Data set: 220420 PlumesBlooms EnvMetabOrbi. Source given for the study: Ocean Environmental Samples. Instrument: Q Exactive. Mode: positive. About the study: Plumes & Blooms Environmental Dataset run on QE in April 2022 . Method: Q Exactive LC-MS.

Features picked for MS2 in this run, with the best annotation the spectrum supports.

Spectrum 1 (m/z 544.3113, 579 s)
509.275 : 100 <C27H41O9+ loss of H2O + NH3>
85.029 : 82 <C4H5O2+>
221.117 : 76 <C13H17O3+>
115.039 : 40 <C5H7O3+>
233.102 : 34 <C10H17O6+>
395.243 : 25 <C22H35O6+ loss of C5H11NO4>
175.112 : 23 <C12H15O+>
83.049 : 21 <C5H7O+>
495.261 : 12
203.107 : 12 <C13H15O2+>
259.169 : 9 <C17H23O2+>
161.096 : 7 <C11H13O+>
333.118 : 6 <C14H21O9+>
277.180 : 5 <C17H25O3+>
87.044 : 4 <C4H7O2+>
201.076 : 4 <C9H13O5+>
137.096 : 4
101.060 : 3
133.101 : 3
193.122 : 3
347.223 : 3
109.065 : 2
135.080 : 2
121.101 : 2
Interpretation: Likely formula C27H42O10 ([M+NH4]+, ion C27H46NO10+).

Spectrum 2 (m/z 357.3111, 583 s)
311.306 : 100 <C19H39N2O+ loss of CH2O2>
212.165 : 31 <C12H22NO2+ loss of C8H19NO>
140.143 : 28 <C9H18N+>
339.301 : 27 <C20H39N2O2+ loss of H2O>
201.196 : 22 <C11H25N2O+ loss of C9H16O2>
210.149 : 21
170.154 : 14 <C10H20NO+ loss of C10H21NO2>
161.092 : 14 <C6H13N2O3+ loss of C14H28>
182.154 : 13 <C11H20NO+ loss of C9H21NO2>
184.170 : 10 <C11H22NO+ loss of C9H19NO2>
172.170 : 9 <C10H22NO+ loss of C10H19NO2>
130.159 : 7 <C8H20N+>
112.039 : 5 <C5H6NO2+>
144.065 : 5 <C6H10NO3+>
229.191 : 5 <C12H25N2O2+ loss of C8H16O>
301.119 : 5
142.159 : 5 <C9H20N+>
143.081 : 4 <C6H11N2O2+>
109.101 : 4
181.170 : 4
84.044 : 4
101.071 : 4
100.039 : 3
115.087 : 3
339.195 : 3
111.117 : 3
95.086 : 3
128.143 : 3
297.254 : 3
282.280 : 3
81.070 : 3
107.086 : 3
297.148 : 2
168.138 : 2
93.070 : 2
215.140 : 2
Interpretation: Likely formula C20H40N2O3 ([M+H]+, ion C20H41N2O3+).

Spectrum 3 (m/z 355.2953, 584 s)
212.165 : 100 <C12H22NO2+ loss of C8H17NO>
213.196 : 92 <C12H25N2O+ loss of C8H14O2>
327.301 : 85 <C19H39N2O2+ loss of CO>
170.154 : 42 <C10H20NO+ loss of C10H19NO2>
213.142 : 40
142.159 : 33 <C9H20N+>
156.138 : 23 <C9H18NO+ loss of C11H21NO2>
226.144 : 22 <C12H20NO3+ loss of C8H19N>
201.196 : 18 <C11H25N2O+ loss of C9H14O2>
127.112 : 15 <C8H15O+>
128.143 : 13 <C8H18N+>
355.294 : 11 <C20H39N2O3+ (precursor)>
103.075 : 9 <C5H11O2+>
184.170 : 9 <C11H22NO+ loss of C9H17NO2>
130.159 : 8 <C8H20N+>
186.149 : 8 <C10H20NO2+ loss of C10H19NO>
229.191 : 8 <C12H25N2O2+ loss of C8H14O>
95.086 : 6 <C7H11+>
163.113 : 6 <C11H15O+ loss of C9H24N2O2>
195.138 : 6 <C12H19O2+ loss of C8H20N2O>
83.061 : 5 <C4H7N2+>
85.065 : 5 <C5H9O+>
274.225 : 5
107.085 : 5 <C8H11+>
119.085 : 5 <C9H11+>
320.189 : 4
109.101 : 4 <C8H13+>
144.138 : 4 <C8H18NO+>
320.230 : 4
121.101 : 4 <C9H13+>
309.290 : 4
295.133 : 4
157.101 : 4
338.203 : 4
337.180 : 3
323.130 : 3
Interpretation: Likely formula C20H38N2O3 ([M+H]+, ion C20H39N2O3+).

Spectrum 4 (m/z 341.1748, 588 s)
267.138 : 100 <C18H19O2+ loss of C3H6O2>
341.174 : 96 <C21H25O4+ (precursor)>
153.091 : 35 <C9H13O2+ loss of C12H12O2>
309.148 : 32 <C20H21O3+ loss of CH4O>
326.151 : 29 <C20H22O4+•>
252.114 : 27 <C17H16O2+•>
254.130 : 25 <C17H18O2+•>
223.112 : 18 <C16H15O+ loss of C5H10O3>
121.101 : 13 <C9H13+>
249.128 : 12 <C18H17O+ loss of C3H8O3>
281.153 : 11
209.154 : 11 <C13H21O2+ loss of C8H4O2>
95.086 : 11 <C7H11+>
296.295 : 10
235.149 : 9 <C18H19+ loss of C3H6O4>
191.107 : 9 <C12H15O2+ loss of C9H10O2>
237.127 : 8 <C17H17O+ loss of C4H8O3>
207.119 : 8
109.065 : 8 <C7H9O+>
156.147 : 8
155.143 : 8 <C10H19O+ loss of C11H6O3>
163.112 : 7 <C11H15O+ loss of C10H10O3>
253.122 : 7 <C17H17O2+ loss of C4H8O2>
239.106 : 7 <C16H15O2+ loss of C5H10O2>
109.101 : 7 <C8H13+>
107.085 : 7 <C8H11+>
161.096 : 7 <C11H13O+ loss of C10H12O3>
277.122 : 7 <C19H17O2+ loss of C2H8O2>
97.101 : 7 <C7H13+>
93.070 : 7 <C7H9+>
81.070 : 7 <C6H9+>
310.155 : 7
235.111 : 6 <C17H15O+ loss of C4H10O3>
295.168 : 6 <C20H23O2+ loss of CH2O2>
123.080 : 6 <C8H11O+>
199.112 : 6 <C14H15O+ loss of C7H10O3>
Interpretation: Composition C21H25O4+; not identified further.

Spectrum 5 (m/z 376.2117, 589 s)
341.175 : 100 <C21H25O4+ loss of H2O + NH3>
359.185 : 79 <C21H27O5+ loss of NH3>
149.060 : 76 <C9H9O2+>
359.223 : 30
376.216 : 30 <C21H30NO5+ (precursor)>
313.155 : 29
109.101 : 28 <C8H13+>
341.212 : 28
313.181 : 27
327.159 : 26 <C20H23O4+ loss of CH7NO>
109.065 : 23 <C7H9O+>
135.080 : 22 <C9H11O+>
155.107 : 21 <C9H15O2+>
271.169 : 21 <C18H23O2+ loss of C3H7NO3>
173.118 : 20 <C9H17O3+>
267.174 : 20 <C19H23O+ loss of C2H7NO4>
121.101 : 19 <C9H13+>
95.086 : 17 <C7H11+>
81.070 : 16 <C6H9+>
299.164 : 16 <C19H23O3+ loss of C2H7NO2>
313.216 : 15
107.086 : 15 <C8H11+>
184.141 : 15
187.133 : 15 <C10H19O3+ loss of C11H11NO2>
93.070 : 14 <C7H9+>
281.154 : 14 <C19H21O2+ loss of C2H9NO3>
161.096 : 13 <C11H13O+>
253.158 : 13 <C18H21O+ loss of C3H9NO4>
175.112 : 12 <C12H15O+>
135.117 : 12 <C10H15+>
147.117 : 12 <C11H15+>
277.216 : 12 <C18H29O2+ loss of C3HNO3>
91.054 : 12 <C7H7+>
119.086 : 12 <C9H11+>
157.101 : 12 <C12H13+>
183.138 : 11 <C11H19O2+ loss of C10H11NO3>
Interpretation: Likely formula C21H26O5 ([M+NH4]+, ion C21H30NO5+).

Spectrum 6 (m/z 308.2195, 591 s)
308.220 : 100 <C16H31NNaO3+ (precursor)>
89.060 : 85
103.039 : 70 <C4H7O3+>
231.138 : 64
151.097 : 63
291.195 : 54
291.252 : 46
85.101 : 36 <C6H13+>
87.044 : 32 <C4H7O2+>
273.185 : 30
171.117 : 24 <C13H15+ loss of C3H16NNaO3>
133.086 : 23
107.070 : 21 <C4H11O3+>
259.133 : 21
81.070 : 18 <C6H9+>
262.149 : 15
252.135 : 15
217.123 : 15
119.086 : 14 <C9H11+ loss of C7H20NNaO3>
123.117 : 14 <C9H15+ loss of C7H16NNaO3>
273.145 : 13
119.070 : 13 <C5H11O3+ loss of C11H20NNa>
199.111 : 13
291.159 : 13
95.085 : 13 <C7H11+>
129.091 : 13 <C7H13O2+ loss of C9H18NNaO>
259.169 : 11
105.070 : 11 <C8H9+>
173.132 : 11 <C13H17+ loss of C3H14NNaO3>
133.101 : 11 <C10H13+ loss of C6H18NNaO3>
290.184 : 11
227.179 : 11
163.075 : 11
121.101 : 10 <C9H13+ loss of C7H18NNaO3>
290.216 : 10
107.085 : 10 <C8H11+>
Interpretation: Composition C16H31NNaO3+; not identified further. This ion alone may not settle the call.

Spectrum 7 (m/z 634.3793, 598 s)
227.128 : 100 <C12H19O4+>
429.247 : 64 <C22H37O8+>
125.096 : 55 <C8H13O+>
397.222 : 54 <C21H33O7+>
415.233 : 38 <C21H35O8+>
97.101 : 37 <C7H13+>
599.346 : 27
171.101 : 26 <C9H15O3+>
189.112 : 22 <C9H17O4+>
107.086 : 21 <C8H11+>
153.091 : 18 <C9H13O2+>
95.085 : 14 <C7H11+>
101.060 : 14 <C5H9O2+>
135.080 : 12 <C9H11O+>
93.070 : 12 <C7H9+>
83.049 : 12 <C5H7O+>
111.080 : 10 <C7H11O+>
245.138 : 10 <C12H21O5+>
203.128 : 10 <C10H19O4+>
167.070 : 9 <C9H11O3+>
79.054 : 8 <C6H7+>
109.101 : 8 <C8H13+>
119.086 : 8 <C9H11+>
171.116 : 8 <C13H15+>
95.049 : 8 <C6H7O+>
109.065 : 8 <C7H9O+>
121.101 : 8 <C9H13+>
143.107 : 7 <C8H15O2+>
86.097 : 7
159.117 : 7 <C12H15+>
147.081 : 7 <C10H11O+>
173.096 : 7 <C12H13O+>
83.085 : 7 <C6H11+>
161.096 : 7 <C11H13O+>
97.065 : 7 <C6H9O+>
133.101 : 7 <C10H13+>
Interpretation: Likely formula C31H52O12 ([M+NH4]+, ion C31H56NO12+).

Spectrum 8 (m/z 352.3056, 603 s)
89.060 : 100
335.279 : 68 <C18H39O5+ loss of NH3>
195.123 : 66 <C8H19O5+ loss of C10H23N>
133.086 : 52
85.101 : 42 <C6H13+>
177.112 : 12
197.117 : 10
317.211 : 9
83.086 : 8 <C6H11+>
151.097 : 7 <C6H15O4+>
123.080 : 6 <C8H11O+>
105.070 : 6 <C8H9+>
141.091 : 6 <C8H13O2+>
107.070 : 6 <C4H11O3+>
335.222 : 6
165.091 : 5
81.070 : 5 <C6H9+>
289.216 : 5
107.085 : 4 <C8H11+>
95.086 : 4
303.159 : 4
109.101 : 4
275.164 : 4
133.065 : 3
299.203 : 3
99.117 : 3
109.065 : 3
119.085 : 3
229.216 : 2
275.201 : 2
173.133 : 2
271.207 : 2
303.196 : 2
123.117 : 2
121.101 : 2
335.186 : 2
Interpretation: Likely formula C18H38O5 ([M+NH4]+, ion C18H42NO5+). Likely class: Organooxygen compounds.
Ranked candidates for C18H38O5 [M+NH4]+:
  2-[2-[2-(2-decoxyethoxy)ethoxy]ethoxy]ethanol, CCCCCCCCCCOCCOCCOCCOCCO, p=37%
  2-[2-[2-[2-(8-methylnonoxy)ethoxy]ethoxy]ethoxy]ethanol, CC(C)CCCCCCCOCCOCCOCCOCCO, p=5%
  none of these, p=58%

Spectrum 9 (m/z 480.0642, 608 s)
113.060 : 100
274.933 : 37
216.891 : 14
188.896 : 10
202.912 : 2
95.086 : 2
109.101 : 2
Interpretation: Not annotated.

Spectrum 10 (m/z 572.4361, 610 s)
89.060 : 100 <C4H9O2+>
133.086 : 66 <C6H13O3+>
85.101 : 20 <C6H13+>
177.112 : 18 <C8H17O4+>
237.111 : 12 <C13H17O4+>
87.044 : 9 <C4H7O2+>
107.086 : 9 <C8H11+>
293.175 : 8 <C17H25O4+>
221.117 : 7 <C13H17O3+>
415.253 : 7 <C18H39O10+ loss of C10H23N>
95.085 : 7 <C7H11+>
109.065 : 7 <C7H9O+>
119.086 : 6 <C9H11+>
109.101 : 6 <C8H13+>
145.101 : 6 <C11H13+>
161.096 : 6 <C11H13O+>
149.096 : 6 <C10H13O+>
83.086 : 6 <C6H11+>
209.116 : 6 <C12H17O3+>
123.081 : 6 <C8H11O+>
117.091 : 5 <C6H13O2+>
93.070 : 5 <C7H9+>
83.049 : 5 <C5H7O+>
173.096 : 5 <C12H13O+>
165.091 : 5 <C10H13O2+>
85.029 : 5 <C4H5O2+>
113.059 : 5 <C6H9O2+>
121.101 : 5 <C9H13+>
81.070 : 5 <C6H9+>
131.085 : 5 <C10H11+>
125.096 : 5 <C8H13O+>
555.405 : 5
105.070 : 4 <C8H9+>
171.116 : 4
159.117 : 4 <C12H15+>
273.242 : 4 <C16H33O3+>
Interpretation: Likely formula C28H58O10 ([M+NH4]+, ion C28H62NO10+). Likely class: Organooxygen compounds.
Ranked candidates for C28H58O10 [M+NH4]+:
  CCCCCCCCCCOCCOCCOCCOCCOCCOCCOCCOCCOCCO, p=46%
  CC(C)CCCCCCCOCCOCCOCCOCCOCCOCCOCCOCCOCCO, p=5%
  none of these, p=49%

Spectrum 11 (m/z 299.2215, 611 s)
299.222 : 100 <C17H31O4+ (precursor)>
111.044 : 78 <C6H7O2+ loss of C11H24O2>
129.055 : 48 <C6H9O3+ loss of C11H22O>
101.060 : 40 <C5H9O2+ loss of C12H22O2>
147.065 : 21 <C6H11O4+ loss of C11H20>
169.086 : 17 <C9H13O3+ loss of C8H18O>
187.096 : 17 <C9H15O4+ loss of C8H16>
83.049 : 14 <C5H7O+>
95.086 : 4 <C7H11+>
141.091 : 2
123.080 : 2
85.029 : 2
249.185 : 2
Interpretation: Composition C17H31O4+; not identified further. Likely class: Fatty Acyls.

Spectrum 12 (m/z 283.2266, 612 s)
265.216 : 100 <C17H29O2+ loss of H2O>
251.164 : 41
195.102 : 38
95.086 : 32 <C7H11+ loss of C10H20O3>
121.101 : 31 <C9H13+ loss of C8H18O3>
81.070 : 29 <C6H9+>
109.101 : 23 <C8H13+ loss of C9H18O3>
135.117 : 23 <C10H15+ loss of C7H16O3>
247.206 : 20 <C17H27O+ loss of 2 H2O>
147.117 : 20 <C11H15+ loss of C6H16O3>
107.086 : 19 <C8H11+ loss of C9H20O3>
229.195 : 17 <C17H25+ loss of 3 H2O>
123.117 : 16 <C9H15+ loss of C8H16O3>
83.086 : 14 <C6H11+>
93.070 : 14 <C7H9+ loss of C10H22O3>
97.065 : 13 <C6H9O+ loss of C11H22O2>
149.132 : 10 <C11H17+ loss of C6H14O3>
133.101 : 9 <C10H13+ loss of C7H18O3>
173.132 : 9
119.086 : 9 <C9H11+ loss of C8H20O3>
97.101 : 8 <C7H13+ loss of C10H18O3>
91.054 : 8 <C7H7+ loss of C10H24O3>
111.081 : 8 <C7H11O+ loss of C10H20O2>
79.054 : 7 <C6H7+>
159.117 : 7
105.070 : 6 <C8H9+ loss of C9H22O3>
145.101 : 6 <C11H13+ loss of C6H18O3>
163.148 : 6 <C12H19+ loss of C5H12O3>
99.081 : 6 <C6H11O+ loss of C11H20O2>
227.107 : 6
137.133 : 6 <C10H17+ loss of C7H14O3>
135.081 : 5 <C9H11O+ loss of C8H20O2>
137.097 : 5 <C9H13O+ loss of C8H18O2>
141.127 : 5 <C9H17O+ loss of C8H14O2>
251.200 : 5 <C16H27O2+ loss of CH4O>
223.148 : 5
Interpretation: Composition C17H31O3+; not identified further.

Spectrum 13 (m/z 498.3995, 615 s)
173.154 : 100 <C10H21O2+>
115.112 : 42 <C7H15O+>
117.091 : 36 <C6H13O2+>
89.060 : 24 <C4H9O2+>
133.086 : 15 <C6H13O3+>
95.086 : 13 <C7H11+>
119.086 : 10 <C9H11+>
81.070 : 9 <C6H9+>
93.070 : 9 <C7H9+>
175.133 : 9 <C9H19O3+>
135.080 : 9 <C9H11O+>
85.101 : 9 <C6H13+>
101.096 : 8 <C6H13O+>
107.086 : 8 <C8H11+>
97.101 : 8 <C7H13+>
481.373 : 8 <C25H53O8+ loss of NH3>
109.101 : 7 <C8H13+>
133.101 : 7 <C10H13+>
159.117 : 7 <C12H15+>
177.112 : 7 <C8H17O4+>
109.064 : 7 <C7H9O+>
115.075 : 7 <C6H11O2+>
149.096 : 7 <C10H13O+>
187.111 : 7 <C13H15O+>
97.065 : 6 <C6H9O+>
231.196 : 6 <C13H27O3+>
83.086 : 6 <C6H11+>
121.102 : 6 <C9H13+>
125.096 : 6 <C8H13O+>
173.096 : 6 <C12H13O+>
79.054 : 6 <C6H7+>
123.080 : 6 <C8H11O+>
163.112 : 6 <C11H15O+>
175.111 : 6 <C12H15O+>
121.065 : 6 <C8H9O+>
105.070 : 6 <C8H9+>
Interpretation: Likely formula C25H52O8 ([M+NH4]+, ion C25H56NO8+). Likely class: Organooxygen compounds.
Ranked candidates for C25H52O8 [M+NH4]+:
  CCCCOCC(C)OCC(C)OCC(C)OCC(C)OCC(C)OCC(C)OCC(C)O, p=30%
  CC(C)COC(C)COC(C)COC(C)COC(C)COC(C)COC(C)COC(C)CO, p=5%
  CCCCOC(C)COC(C)COC(C)COC(C)COC(C)COC(C)COC(C)CO, p=4%
  none of these, p=61%

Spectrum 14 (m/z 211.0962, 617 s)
211.096 : 100 <C11H15O4+ (precursor)>
151.075 : 61 <C9H11O2+ loss of C2H4O2>
101.023 : 50 <C4H5O3+ loss of C7H10O>
95.086 : 39 <C7H11+ loss of C4H4O4>
123.080 : 35 <C8H11O+ loss of C3H4O3>
111.080 : 27 <C7H11O+ loss of C4H4O3>
143.034 : 27 <C6H7O4+ loss of C5H8>
109.065 : 23 <C7H9O+ loss of C4H6O3>
183.102 : 21 <C10H15O3+ loss of CO>
141.055 : 9 <C7H9O3+ loss of C4H6O>
137.060 : 8 <C8H9O2+ loss of C3H6O2>
81.070 : 5 <C6H9+ loss of C5H6O4>
105.070 : 4 <C8H9+ loss of C3H6O4>
125.096 : 4 <C8H13O+ loss of C3H2O3>
93.070 : 3 <C7H9+ loss of C4H6O4>
137.096 : 3 <C9H13O+ loss of C2H2O3>
107.086 : 3 <C8H11+ loss of C3H4O4>
169.086 : 3 <C9H13O3+ loss of C2H2O>
127.039 : 2
133.065 : 2
111.044 : 2
79.054 : 2
91.054 : 2
193.086 : 2
99.044 : 1
119.085 : 1
195.065 : 1
165.090 : 1
Interpretation: Composition C11H15O4+; not identified further.

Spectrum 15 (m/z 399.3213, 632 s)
161.092 : 100 <C6H13N2O3+>
144.066 : 42 <C6H10NO3+>
143.082 : 34 <C6H11N2O2+>
101.071 : 29 <C4H9N2O+>
115.087 : 27 <C5H11N2O+>
339.301 : 23 <C20H39N2O2+ loss of C2H4O2>
175.108 : 12 <C7H15N2O3+>
199.073 : 10
158.081 : 9 <C7H12NO3+>
321.290 : 7 <C20H37N2O+ loss of C2H6O3>
97.076 : 5 <C5H9N2+>
399.322 : 4 <C22H43N2O4+ (precursor)>
157.097 : 4 <C7H13N2O2+>
299.161 : 4
325.286 : 4
83.086 : 4
381.312 : 3
340.284 : 3
101.096 : 3
84.045 : 3
95.086 : 2
109.101 : 2
81.070 : 2
296.295 : 2
98.984 : 2
Interpretation: Likely formula C22H42N2O4 ([M+H]+, ion C22H43N2O4+). Likely class: Carboxylic acids and derivatives.

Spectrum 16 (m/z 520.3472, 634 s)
299.222 : 100 <C17H31O4+>
245.138 : 93 <C12H21O5+>
111.044 : 59 <C6H7O2+>
187.096 : 44 <C9H15O4+>
485.311 : 30 <C26H45O8+ loss of H2O + NH3>
129.055 : 29 <C6H9O3+>
101.060 : 23 <C5H9O2+>
201.031 : 23
169.086 : 20 <C9H13O3+>
373.185 : 19
147.065 : 10 <C6H11O4+>
83.049 : 9 <C5H7O+>
227.128 : 9 <C12H19O4+>
371.198 : 8
503.276 : 6
327.172 : 3
415.225 : 3
123.080 : 2
95.085 : 2
Interpretation: Likely formula C26H46O9 ([M+NH4]+, ion C26H50NO9+).

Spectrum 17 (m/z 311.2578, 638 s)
293.247 : 100 <C19H33O2+ loss of H2O>
209.117 : 59
142.939 : 49
237.112 : 42
95.086 : 34 <C7H11+>
121.101 : 31 <C9H13+ loss of C10H22O3>
275.237 : 27 <C19H31O+ loss of 2 H2O>
109.101 : 26 <C8H13+>
135.117 : 26 <C10H15+ loss of C9H20O3>
81.070 : 25 <C6H9+>
107.086 : 16 <C8H11+>
93.070 : 13 <C7H9+>
97.065 : 12 <C6H9O+>
175.148 : 10
83.086 : 10 <C6H11+>
123.117 : 10 <C9H15+ loss of C10H20O3>
255.123 : 9
149.133 : 9 <C11H17+ loss of C8H18O3>
97.101 : 8 <C7H13+>
293.175 : 8
119.086 : 7 <C9H11+ loss of C10H24O3>
147.117 : 6 <C11H15+ loss of C8H20O3>
111.081 : 6 <C7H11O+>
161.133 : 6 <C12H17+ loss of C7H18O3>
79.054 : 6 <C6H7+>
133.101 : 6 <C10H13+ loss of C9H22O3>
311.260 : 6 <C19H35O3+ (precursor)>
153.055 : 5
225.168 : 5
105.070 : 5 <C8H9+>
91.054 : 4 <C7H7+>
257.226 : 4
181.050 : 4
125.096 : 4
191.107 : 4
137.132 : 3
Interpretation: Composition C19H35O3+; not identified further.

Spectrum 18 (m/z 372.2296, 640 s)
355.203 : 100 <C19H32O4P+ loss of NH3>
175.016 : 37 <C6H8O4P+ loss of C13H27N>
229.063 : 32 <C10H14O4P+ loss of C9H21N>
85.101 : 4
301.157 : 2
187.015 : 2
Interpretation: Composition C19H35NO4P+; not identified further. This ion alone may not settle the call.
